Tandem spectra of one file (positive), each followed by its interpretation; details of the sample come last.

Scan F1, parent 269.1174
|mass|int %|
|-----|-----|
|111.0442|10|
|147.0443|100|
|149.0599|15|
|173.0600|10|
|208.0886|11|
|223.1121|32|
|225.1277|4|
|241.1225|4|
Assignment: Composition C17H17O3+; not identified further. Confidence 1.00. Observed at 517 s.
Assigned peaks: 225.1277 C16H17O+ loss of CO2; 223.1121 C16H15O+ loss of CH2O2; 208.0886 C15H12O+•; 173.0600 C11H9O2+ loss of C6H8O; 149.0599 C9H9O2+; 147.0443 C9H7O2+; 111.0442 C6H7O2+

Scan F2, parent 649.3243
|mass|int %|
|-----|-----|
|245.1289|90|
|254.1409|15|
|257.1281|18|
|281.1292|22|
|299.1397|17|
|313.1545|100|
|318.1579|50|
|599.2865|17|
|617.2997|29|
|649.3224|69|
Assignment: C35H45N4O8+; most likely C35H44N4O8 as [M+H]+. No structure assigned. Confidence 0.92. Observed at 519 s.
Assigned peaks: 649.3224 C35H45N4O8+ precursor; 617.2997 C34H41N4O7+ loss of CH4O; 599.2865 C34H39N4O6+ loss of CH6O2; 318.1579 C17H22N2O4+•; 313.1545 C18H21N2O3+; 299.1397 C17H19N2O3+; 281.1292 C17H17N2O2+; 257.1281 C15H17N2O2+; 254.1409 C16H18N2O+•; 245.1289 C14H17N2O2+

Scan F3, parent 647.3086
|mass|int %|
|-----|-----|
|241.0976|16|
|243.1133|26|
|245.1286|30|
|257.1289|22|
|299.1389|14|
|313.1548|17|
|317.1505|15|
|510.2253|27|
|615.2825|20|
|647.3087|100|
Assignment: C35H43N4O8+; most likely C35H42N4O8 as [M+H]+. No structure assigned. Class: Tetrapyrroles and derivatives. Confidence 0.98. Observed at 520 s.
Assigned peaks: 647.3087 C35H43N4O8+ precursor; 615.2825 C34H39N4O7+ loss of CH4O; 510.2253 C27H32N3O7+; 317.1505 C17H21N2O4+; 313.1548 C18H21N2O3+; 299.1389 C17H19N2O3+; 257.1289 C15H17N2O2+; 245.1286 C14H17N2O2+; 243.1133 C14H15N2O2+; 241.0976 C14H13N2O2+

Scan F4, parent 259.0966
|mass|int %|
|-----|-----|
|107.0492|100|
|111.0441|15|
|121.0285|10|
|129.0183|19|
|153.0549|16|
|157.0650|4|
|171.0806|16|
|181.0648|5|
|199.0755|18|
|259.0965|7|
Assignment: Composition C15H15O4+; not identified further. Confidence 1.00. Observed at 522 s.
Assigned peaks: 259.0965 C15H15O4+ precursor; 199.0755 C13H11O2+ loss of C2H4O2; 181.0648 C13H9O+ loss of C2H6O3; 171.0806 C12H11O+ loss of C3H4O3; 153.0549 C8H9O3+; 129.0183 C5H5O4+; 121.0285 C7H5O2+; 111.0441 C6H7O2+; 107.0492 C7H7O+

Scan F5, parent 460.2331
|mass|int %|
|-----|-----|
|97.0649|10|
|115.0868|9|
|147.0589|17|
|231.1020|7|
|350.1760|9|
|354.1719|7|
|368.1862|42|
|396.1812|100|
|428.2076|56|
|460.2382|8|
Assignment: C25H34NO7+; most likely C25H33NO7 as [M+H]+. No structure assigned. Confidence 0.94. Observed at 524 s.
Assigned peaks: 460.2382 C25H34NO7+ precursor; 428.2076 C24H30NO6+ loss of CH4O; 396.1812 C23H26NO5+ loss of C2H8O2; 368.1862 C22H26NO4+ loss of C3H8O3; 354.1719 C21H24NO4+; 350.1760 C22H24NO3+; 231.1020 C14H15O3+; 97.0649 C6H9O+

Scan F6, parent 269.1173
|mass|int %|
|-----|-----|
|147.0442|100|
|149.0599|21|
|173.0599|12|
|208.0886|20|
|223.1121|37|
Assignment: Composition C17H17O3+; not identified further. Confidence 1.00. Observed at 528 s.
Assigned peaks: 223.1121 C16H15O+ loss of CH2O2; 208.0886 C15H12O+•; 173.0599 C11H9O2+ loss of C6H8O; 149.0599 C9H9O2+; 147.0442 C9H7O2+

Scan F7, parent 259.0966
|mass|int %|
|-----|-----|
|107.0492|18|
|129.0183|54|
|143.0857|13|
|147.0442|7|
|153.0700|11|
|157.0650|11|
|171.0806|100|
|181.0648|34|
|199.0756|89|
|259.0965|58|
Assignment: Composition C15H15O4+; not identified further. Confidence 1.00. Observed at 530 s.
Assigned peaks: 259.0965 C15H15O4+ precursor; 199.0756 C13H11O2+ loss of C2H4O2; 181.0648 C13H9O+ loss of C2H6O3; 171.0806 C12H11O+ loss of C3H4O3; 157.0650 C11H9O+; 153.0700 C12H9+; 147.0442 C9H7O2+; 143.0857 C11H11+; 129.0183 C5H5O4+; 107.0492 C7H7O+

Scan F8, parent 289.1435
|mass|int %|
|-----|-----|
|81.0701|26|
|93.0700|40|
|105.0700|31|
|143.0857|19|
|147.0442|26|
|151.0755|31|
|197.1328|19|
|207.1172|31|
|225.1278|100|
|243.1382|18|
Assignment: Composition C17H21O4+; not identified further. Confidence 1.00. Observed at 531 s.
Assigned peaks: 243.1382 C16H19O2+ loss of CH2O2; 225.1278 C16H17O+ loss of CH2O2 + H2O; 207.1172 C16H15+ loss of CH6O4; 197.1328 C15H17+ loss of C2H4O4; 151.0755 C9H11O2+; 147.0442 C9H7O2+; 143.0857 C11H11+; 105.0700 C8H9+; 93.0700 C7H9+; 81.0701 C6H9+

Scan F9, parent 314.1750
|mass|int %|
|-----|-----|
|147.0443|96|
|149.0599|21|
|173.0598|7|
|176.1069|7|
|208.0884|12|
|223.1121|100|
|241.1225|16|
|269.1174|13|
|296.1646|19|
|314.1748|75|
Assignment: Composition C19H24NO3+; not identified further. Confidence 0.99. Observed at 532 s.
Assigned peaks: 314.1748 C19H24NO3+ precursor; 296.1646 C19H22NO2+ loss of H2O; 269.1174 C17H17O3+ loss of C2H7N; 241.1225 C16H17O2+ loss of C3H7NO; 223.1121 C16H15O+ loss of C3H9NO2; 208.0884 C15H12O+•; 176.1069 C11H14NO+; 173.0598 C11H9O2+; 149.0599 C9H9O2+; 147.0443 C9H7O2+

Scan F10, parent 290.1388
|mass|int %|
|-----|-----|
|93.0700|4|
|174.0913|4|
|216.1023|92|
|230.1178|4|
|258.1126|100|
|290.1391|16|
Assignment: C16H20NO4+; most likely C16H19NO4 as [M+H]+. No structure assigned. Confidence 0.93. Observed at 542 s.
Assigned peaks: 290.1391 C16H20NO4+ precursor; 258.1126 C15H16NO3+ loss of CH4O; 230.1178 C14H16NO2+ loss of C2H4O2; 216.1023 C13H14NO2+ loss of C3H6O2; 93.0700 C7H9+

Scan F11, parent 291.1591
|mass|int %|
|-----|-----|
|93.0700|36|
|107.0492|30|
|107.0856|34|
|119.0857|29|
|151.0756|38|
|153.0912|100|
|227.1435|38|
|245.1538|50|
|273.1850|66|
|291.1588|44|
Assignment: Composition C17H23O4+; not identified further. Confidence 1.00. Observed at 545 s.
Assigned peaks: 291.1588 C17H23O4+ precursor; 245.1538 C16H21O2+ loss of CH2O2; 227.1435 C16H19O+ loss of CH2O2 + H2O; 153.0912 C9H13O2+; 151.0756 C9H11O2+; 119.0857 C9H11+; 107.0856 C8H11+; 107.0492 C7H7O+; 93.0700 C7H9+

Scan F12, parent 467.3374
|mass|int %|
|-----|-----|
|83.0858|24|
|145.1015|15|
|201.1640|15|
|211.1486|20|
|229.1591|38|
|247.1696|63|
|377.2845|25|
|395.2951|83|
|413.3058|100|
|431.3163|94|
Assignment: C27H47O6+; most likely C27H46O6 as [M+H]+. No structure assigned. Class: Steroids and steroid derivatives. Confidence 0.86. Observed at 547 s.
Assigned peaks: 431.3163 C27H43O4+ loss of 2 H2O; 413.3058 C27H41O3+ loss of 3 H2O; 395.2951 C27H39O2+ loss of H8O4; 377.2845 C27H37O+ loss of H10O5; 247.1696 C16H23O2+; 229.1591 C16H21O+; 211.1486 C16H19+; 201.1640 C15H21+; 145.1015 C11H13+; 83.0858 C6H11+

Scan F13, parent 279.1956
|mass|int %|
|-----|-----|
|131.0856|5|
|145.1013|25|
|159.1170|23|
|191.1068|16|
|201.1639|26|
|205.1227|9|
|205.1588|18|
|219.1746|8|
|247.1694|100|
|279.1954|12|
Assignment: Composition C17H27O3+; not identified further. Confidence 1.00. Observed at 548 s.
Assigned peaks: 279.1954 C17H27O3+ precursor; 247.1694 C16H23O2+ loss of CH4O; 219.1746 C15H23O+ loss of C2H4O2; 205.1588 C14H21O+ loss of C3H6O2; 205.1227 C13H17O2+ loss of C4H10O; 201.1639 C15H21+ loss of C2H6O3; 191.1068 C12H15O2+ loss of C5H12O; 159.1170 C12H15+; 145.1013 C11H13+; 131.0856 C10H11+

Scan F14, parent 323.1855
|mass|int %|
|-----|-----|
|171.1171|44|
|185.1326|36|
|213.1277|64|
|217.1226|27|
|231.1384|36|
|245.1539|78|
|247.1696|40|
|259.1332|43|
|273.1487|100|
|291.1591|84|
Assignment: Composition C18H27O5+; not identified further. Confidence 1.00. Observed at 553 s.
Assigned peaks: 291.1591 C17H23O4+ loss of CH4O; 273.1487 C17H21O3+ loss of CH6O2; 259.1332 C16H19O3+ loss of C2H8O2; 247.1696 C16H23O2+ loss of C2H4O3; 245.1539 C16H21O2+ loss of C2H6O3; 231.1384 C15H19O2+ loss of C3H8O3; 217.1226 C14H17O2+; 213.1277 C15H17O+; 185.1326 C14H17+; 171.1171 C13H15+

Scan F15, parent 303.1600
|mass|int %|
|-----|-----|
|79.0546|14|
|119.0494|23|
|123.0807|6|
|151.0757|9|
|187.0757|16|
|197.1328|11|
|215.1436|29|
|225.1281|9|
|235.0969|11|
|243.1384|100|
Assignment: Composition C18H23O4+; not identified further. Confidence 1.00. Observed at 554 s.
Assigned peaks: 243.1384 C16H19O2+ loss of C2H4O2; 235.0969 C13H15O4+ loss of C5H8; 225.1281 C16H17O+ loss of C2H6O3; 215.1436 C15H19O+ loss of C3H4O3; 197.1328 C15H17+; 187.0757 C12H11O2+; 151.0757 C9H11O2+; 123.0807 C8H11O+; 119.0494 C8H7O+; 79.0546 C6H7+

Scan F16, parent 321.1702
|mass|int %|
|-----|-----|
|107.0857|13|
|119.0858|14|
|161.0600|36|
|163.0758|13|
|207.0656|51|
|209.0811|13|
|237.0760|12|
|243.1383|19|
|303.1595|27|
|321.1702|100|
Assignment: Composition C18H25O5+; not identified further. Confidence 0.99. Observed at 557 s.
Assigned peaks: 321.1702 C18H25O5+ precursor; 303.1595 C18H23O4+ loss of H2O; 243.1383 C16H19O2+ loss of C2H6O3; 237.0760 C12H13O5+ loss of C6H12; 209.0811 C11H13O4+; 207.0656 C11H11O4+; 163.0758 C10H11O2+; 161.0600 C10H9O2+; 119.0858 C9H11+; 107.0857 C8H11+

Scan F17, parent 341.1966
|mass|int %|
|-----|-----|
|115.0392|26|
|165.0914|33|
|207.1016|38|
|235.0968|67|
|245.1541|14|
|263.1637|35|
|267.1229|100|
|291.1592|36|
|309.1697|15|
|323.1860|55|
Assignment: Composition C18H29O6+; not identified further. Confidence 0.99. Observed at 560 s.
Assigned peaks: 323.1860 C18H27O5+ loss of H2O; 309.1697 C17H25O5+ loss of CH4O; 291.1592 C17H23O4+ loss of CH6O2; 267.1229 C14H19O5+ loss of C4H10O; 263.1637 C16H23O3+ loss of C2H6O3; 245.1541 C16H21O2+ loss of C2H8O4; 207.1016 C12H15O3+; 165.0914 C10H13O2+; 115.0392 C5H7O3+

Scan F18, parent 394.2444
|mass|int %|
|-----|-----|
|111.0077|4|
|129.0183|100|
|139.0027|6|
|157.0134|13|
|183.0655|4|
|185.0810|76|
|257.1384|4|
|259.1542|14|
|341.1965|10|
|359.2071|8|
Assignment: C18H36NO8+; most likely C18H32O8 as [M+NH4]+. No structure assigned. Confidence 1.00. Observed at 562 s.
Assigned peaks: 359.2071 C18H31O7+ loss of H2O + NH3; 341.1965 C18H29O6+ loss of 2 H2O + NH3; 259.1542 C13H23O5+; 185.0810 C9H13O4+; 183.0655 C9H11O4+; 157.0134 C6H5O5+; 129.0183 C5H5O4+

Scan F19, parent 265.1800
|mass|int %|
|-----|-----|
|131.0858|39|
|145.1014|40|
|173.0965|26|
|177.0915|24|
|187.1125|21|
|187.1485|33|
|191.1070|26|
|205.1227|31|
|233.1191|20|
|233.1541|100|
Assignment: Composition C16H25O3+; not identified further. Confidence 1.00. Observed at 564 s.
Assigned peaks: 233.1541 C15H21O2+ loss of CH4O; 205.1227 C13H17O2+ loss of C3H8O; 191.1070 C12H15O2+ loss of C4H10O; 187.1485 C14H19+ loss of C2H6O3; 187.1125 C13H15O+ loss of C3H10O2; 177.0915 C11H13O2+ loss of C5H12O; 145.1014 C11H13+; 131.0858 C10H11+

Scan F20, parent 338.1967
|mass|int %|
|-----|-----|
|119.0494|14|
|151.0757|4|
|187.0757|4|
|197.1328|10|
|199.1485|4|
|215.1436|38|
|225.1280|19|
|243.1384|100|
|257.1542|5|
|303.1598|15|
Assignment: Composition C18H28NO5+; not identified further. Confidence 1.00. Observed at 564 s.
Assigned peaks: 303.1598 C18H23O4+ loss of H2O + NH3; 257.1542 C17H21O2+ loss of CH7NO3; 243.1384 C16H19O2+ loss of C2H9NO3; 225.1280 C16H17O+; 215.1436 C15H19O+; 199.1485 C15H19+; 197.1328 C15H17+; 119.0494 C8H7O+

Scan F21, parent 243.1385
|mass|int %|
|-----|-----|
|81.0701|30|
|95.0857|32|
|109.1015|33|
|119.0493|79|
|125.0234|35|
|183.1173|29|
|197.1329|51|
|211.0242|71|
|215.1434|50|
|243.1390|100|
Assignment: Composition C16H19O2+; not identified further. Confidence 0.96. Observed at 565 s.
Assigned peaks: 243.1390 C16H19O2+ precursor; 215.1434 C15H19O+ loss of CO; 197.1329 C15H17+ loss of CH2O2; 183.1173 C14H15+ loss of C2H4O2; 119.0493 C8H7O+; 109.1015 C8H13+; 95.0857 C7H11+; 81.0701 C6H9+

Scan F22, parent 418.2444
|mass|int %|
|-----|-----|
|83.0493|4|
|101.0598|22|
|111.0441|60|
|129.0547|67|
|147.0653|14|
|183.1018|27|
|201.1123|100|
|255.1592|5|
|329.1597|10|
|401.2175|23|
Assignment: Composition C20H36NO8+; not identified further. Confidence 1.00. Observed at 570 s.
Assigned peaks: 401.2175 C20H33O8+ loss of NH3; 329.1597 C16H25O7+ loss of C4H11NO; 255.1592 C14H23O4+; 201.1123 C10H17O4+; 183.1018 C10H15O3+; 147.0653 C6H11O4+; 129.0547 C6H9O3+; 111.0441 C6H7O2+; 101.0598 C5H9O2+; 83.0493 C5H7O+

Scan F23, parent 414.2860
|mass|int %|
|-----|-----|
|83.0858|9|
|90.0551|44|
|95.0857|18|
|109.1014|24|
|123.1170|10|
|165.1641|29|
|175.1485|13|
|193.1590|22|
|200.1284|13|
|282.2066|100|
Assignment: C22H40NO6+; most likely C22H39NO6 as [M+H]+. No structure assigned. Class: Carboxylic acids and derivatives. Confidence 0.95. Observed at 579 s.
Assigned peaks: 282.2066 C16H28NO3+; 200.1284 C10H18NO3+; 193.1590 C13H21O+; 175.1485 C13H19+; 165.1641 C12H21+; 123.1170 C9H15+; 109.1014 C8H13+; 95.0857 C7H11+; 90.0551 C3H8NO2+; 83.0858 C6H11+

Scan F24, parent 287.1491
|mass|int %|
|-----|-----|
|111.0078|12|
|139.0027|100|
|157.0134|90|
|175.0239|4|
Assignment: C14H23O6+; most likely C14H22O6 as [M+H]+. No structure assigned. Confidence 0.74. Observed at 580 s.
Assigned peaks: 175.0239 C6H7O6+; 157.0134 C6H5O5+; 111.0078 C5H3O3+

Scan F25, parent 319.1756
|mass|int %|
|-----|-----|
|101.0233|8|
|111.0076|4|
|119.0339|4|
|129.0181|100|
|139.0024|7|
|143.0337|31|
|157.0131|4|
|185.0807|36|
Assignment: C15H27O7+; most likely C15H26O7 as [M+H]+. No structure assigned. Confidence 1.00. Observed at 583 s.
Ranked candidates for C15H26O7 [M+H]+: CCCCOC(=O)CC(O)(CC(=O)OCCCC)C(=O)OC (in silico), p=0.12; CCCCOC(=O)CC(O)(CC(=O)OC)C(=O)OCCCC (in silico), p=0.07; CCCCOC(CC(=O)OC)(CC(=O)OCCC)C(=O)OC, p=0.03; none of these, p=0.78
Assigned peaks: 185.0807 C9H13O4+; 157.0131 C6H5O5+; 143.0337 C6H7O4+; 129.0181 C5H5O4+; 101.0233 C4H5O3+

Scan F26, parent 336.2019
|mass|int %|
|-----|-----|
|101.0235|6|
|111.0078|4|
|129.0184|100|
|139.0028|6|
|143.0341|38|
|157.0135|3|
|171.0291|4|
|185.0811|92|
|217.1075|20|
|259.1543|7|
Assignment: C15H30NO7+; most likely C15H26O7 as [M+NH4]+. No structure assigned. Class: Carboxylic acids and derivatives. Confidence 1.00. Observed at 586 s.
Ranked candidates for C15H26O7 [M+NH4]+: CCCCOC(=O)CC(O)(CC(=O)OCCCC)C(=O)OC (in silico), p=0.08; CCCCOC(=O)CC(O)(CC(=O)OC)C(=O)OCCCC (in silico), p=0.04; none of these, p=0.88
Assigned peaks: 259.1543 C13H23O5+ loss of C2H7NO2; 217.1075 C10H17O5+; 143.0341 C6H7O4+; 129.0184 C5H5O4+; 101.0235 C4H5O3+

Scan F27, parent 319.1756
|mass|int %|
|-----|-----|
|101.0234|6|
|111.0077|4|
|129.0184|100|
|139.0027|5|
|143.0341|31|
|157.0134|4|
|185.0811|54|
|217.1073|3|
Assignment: C15H27O7+; most likely C15H26O7 as [M+H]+. No structure assigned. Class: Carboxylic acids and derivatives. Confidence 1.00. Observed at 589 s.
Ranked candidates for C15H26O7 [M+H]+: CCCCOC(=O)CC(O)(CC(=O)OCCCC)C(=O)OC (in silico), p=0.12; CCCCOC(=O)CC(O)(CC(=O)OC)C(=O)OCCCC (in silico), p=0.07; CCCCOC(CC(=O)OC)(CC(=O)OCCC)C(=O)OC, p=0.03; none of these, p=0.78
Assigned peaks: 185.0811 C9H13O4+; 157.0134 C6H5O5+; 143.0341 C6H7O4+; 129.0184 C5H5O4+; 101.0234 C4H5O3+

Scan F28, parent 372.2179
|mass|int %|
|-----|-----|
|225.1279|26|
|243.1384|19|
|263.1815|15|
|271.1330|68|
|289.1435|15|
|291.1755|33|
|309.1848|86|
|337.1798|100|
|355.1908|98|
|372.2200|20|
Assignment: C22H30NO4+; most likely C22H26O4 as [M+NH4]+. No structure assigned. Confidence 0.98. Observed at 589 s.
Assigned peaks: 372.2200 C22H30NO4+ precursor; 355.1908 C22H27O4+ loss of NH3; 337.1798 C22H25O3+ loss of H2O + NH3; 309.1848 C21H25O2+ loss of CH5NO2; 291.1755 C21H23O+ loss of CH7NO3; 289.1435 C17H21O4+ loss of C5H9N; 271.1330 C17H19O3+; 243.1384 C16H19O2+; 225.1279 C16H17O+

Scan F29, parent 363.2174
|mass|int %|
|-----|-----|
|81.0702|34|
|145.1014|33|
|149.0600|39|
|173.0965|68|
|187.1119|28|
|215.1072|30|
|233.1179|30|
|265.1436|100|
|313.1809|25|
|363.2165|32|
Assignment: Composition C21H31O5+; not identified further. Confidence 1.00. Observed at 593 s.
Assigned peaks: 363.2165 C21H31O5+ precursor; 313.1809 C20H25O3+ loss of CH6O2; 265.1436 C15H21O4+ loss of C6H10O; 233.1179 C14H17O3+; 215.1072 C14H15O2+; 187.1119 C13H15O+; 173.0965 C12H13O+; 149.0600 C9H9O2+; 145.1014 C11H13+; 81.0702 C6H9+

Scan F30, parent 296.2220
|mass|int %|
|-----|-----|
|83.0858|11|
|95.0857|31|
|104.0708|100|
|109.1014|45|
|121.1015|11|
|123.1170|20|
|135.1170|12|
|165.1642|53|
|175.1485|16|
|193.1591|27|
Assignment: Composition C17H30NO3+; not identified further. Confidence 0.92. Observed at 597 s.
Assigned peaks: 193.1591 C13H21O+; 175.1485 C13H19+; 165.1642 C12H21+; 135.1170 C10H15+; 123.1170 C9H15+; 121.1015 C9H13+; 109.1014 C8H13+; 104.0708 C4H10NO2+; 95.0857 C7H11+; 83.0858 C6H11+

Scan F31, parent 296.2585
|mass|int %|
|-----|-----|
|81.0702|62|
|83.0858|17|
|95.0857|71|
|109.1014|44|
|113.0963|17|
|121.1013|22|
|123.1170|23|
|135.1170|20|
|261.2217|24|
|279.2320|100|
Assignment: Composition C18H34NO2+; not identified further. Confidence 1.00. Observed at 609 s.
Assigned peaks: 279.2320 C18H31O2+ loss of NH3; 261.2217 C18H29O+ loss of H2O + NH3; 135.1170 C10H15+; 123.1170 C9H15+; 121.1013 C9H13+; 113.0963 C7H13O+; 109.1014 C8H13+; 95.0857 C7H11+; 83.0858 C6H11+; 81.0702 C6H9+

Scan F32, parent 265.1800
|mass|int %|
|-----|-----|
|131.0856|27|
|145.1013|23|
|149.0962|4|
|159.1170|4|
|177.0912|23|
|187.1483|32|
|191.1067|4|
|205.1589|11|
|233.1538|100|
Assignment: C16H25O3+; most likely C16H24O3 as [M+H]+. No structure assigned. Confidence 0.70. Observed at 614 s.
Assigned peaks: 233.1538 C15H21O2+ loss of CH4O; 205.1589 C14H21O+ loss of C2H4O2; 191.1067 C12H15O2+ loss of C4H10O; 187.1483 C14H19+ loss of C2H6O3; 177.0912 C11H13O2+ loss of C5H12O; 149.0962 C10H13O+; 145.1013 C11H13+; 131.0856 C10H11+

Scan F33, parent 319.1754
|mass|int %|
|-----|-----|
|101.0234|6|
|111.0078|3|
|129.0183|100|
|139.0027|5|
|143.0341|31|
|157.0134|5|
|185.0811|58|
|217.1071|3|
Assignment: C15H27O7+; most likely C15H26O7 as [M+H]+. No structure assigned. Class: Carboxylic acids and derivatives. Confidence 1.00. Observed at 615 s.
Ranked candidates for C15H26O7 [M+H]+: CCCCOC(=O)CC(O)(CC(=O)OCCCC)C(=O)OC (in silico), p=0.12; CCCCOC(=O)CC(O)(CC(=O)OC)C(=O)OCCCC (in silico), p=0.07; CCCCOC(CC(=O)OC)(CC(=O)OCCC)C(=O)OC, p=0.03; none of these, p=0.78
Assigned peaks: 185.0811 C9H13O4+; 157.0134 C6H5O5+; 143.0341 C6H7O4+; 129.0183 C5H5O4+; 101.0234 C4H5O3+

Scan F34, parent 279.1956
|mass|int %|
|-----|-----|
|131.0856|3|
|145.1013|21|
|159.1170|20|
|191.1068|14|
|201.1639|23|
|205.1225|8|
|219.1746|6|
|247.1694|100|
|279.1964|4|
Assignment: Composition C17H27O3+; not identified further. Confidence 1.00. Observed at 620 s.
Assigned peaks: 279.1964 C17H27O3+ precursor; 247.1694 C16H23O2+ loss of CH4O; 219.1746 C15H23O+ loss of C2H4O2; 205.1225 C13H17O2+ loss of C4H10O; 201.1639 C15H21+ loss of C2H6O3; 191.1068 C12H15O2+ loss of C5H12O; 159.1170 C12H15+; 145.1013 C11H13+

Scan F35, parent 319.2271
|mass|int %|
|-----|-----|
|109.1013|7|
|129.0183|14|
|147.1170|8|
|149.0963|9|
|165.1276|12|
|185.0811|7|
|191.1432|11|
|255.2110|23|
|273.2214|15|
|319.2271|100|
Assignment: Composition C20H31O3+; not identified further. Confidence 1.00. Observed at 622 s.
Assigned peaks: 319.2271 C20H31O3+ precursor; 273.2214 C19H29O+ loss of CH2O2; 255.2110 C19H27+ loss of CH2O2 + H2O; 191.1432 C13H19O+; 165.1276 C11H17O+; 149.0963 C10H13O+; 147.1170 C11H15+; 109.1013 C8H13+

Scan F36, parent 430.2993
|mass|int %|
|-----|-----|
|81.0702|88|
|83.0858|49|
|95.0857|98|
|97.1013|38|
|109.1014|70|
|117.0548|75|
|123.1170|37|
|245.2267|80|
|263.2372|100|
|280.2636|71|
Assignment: C23H44NO4S+ fits the precursor and fragments; [M+H]+ of C23H43NO4S. Structure not assigned. Observed at 626 s.
Assigned peaks: 280.2636 C18H34NO+; 263.2372 C18H31O+; 245.2267 C18H29+; 123.1170 C9H15+; 117.0548 C5H9O3+; 109.1014 C8H13+; 97.1013 C7H13+; 95.0857 C7H11+; 83.0858 C6H11+; 81.0702 C6H9+

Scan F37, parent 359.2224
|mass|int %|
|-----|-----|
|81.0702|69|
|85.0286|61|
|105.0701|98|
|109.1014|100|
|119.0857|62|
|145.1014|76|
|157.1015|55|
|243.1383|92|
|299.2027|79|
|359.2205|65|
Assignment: Composition C22H31O4+; not identified further. Confidence 1.00. Observed at 626 s.
Assigned peaks: 359.2205 C22H31O4+ precursor; 243.1383 C16H19O2+; 157.1015 C12H13+; 145.1014 C11H13+; 119.0857 C9H11+; 109.1014 C8H13+; 105.0701 C8H9+; 85.0286 C4H5O2+; 81.0702 C6H9+

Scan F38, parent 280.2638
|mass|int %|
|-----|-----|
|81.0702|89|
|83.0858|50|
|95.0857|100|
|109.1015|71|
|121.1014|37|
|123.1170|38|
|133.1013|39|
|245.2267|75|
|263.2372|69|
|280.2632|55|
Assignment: Composition C18H34NO+; not identified further. Confidence 0.99. Observed at 630 s.
Assigned peaks: 280.2632 C18H34NO+ precursor; 263.2372 C18H31O+ loss of NH3; 245.2267 C18H29+ loss of H2O + NH3; 133.1013 C10H13+; 123.1170 C9H15+; 121.1014 C9H13+; 109.1015 C8H13+; 95.0857 C7H11+; 83.0858 C6H11+; 81.0702 C6H9+

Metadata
Source given for the study: environmental samples
MS platform: Q Exactive
Sample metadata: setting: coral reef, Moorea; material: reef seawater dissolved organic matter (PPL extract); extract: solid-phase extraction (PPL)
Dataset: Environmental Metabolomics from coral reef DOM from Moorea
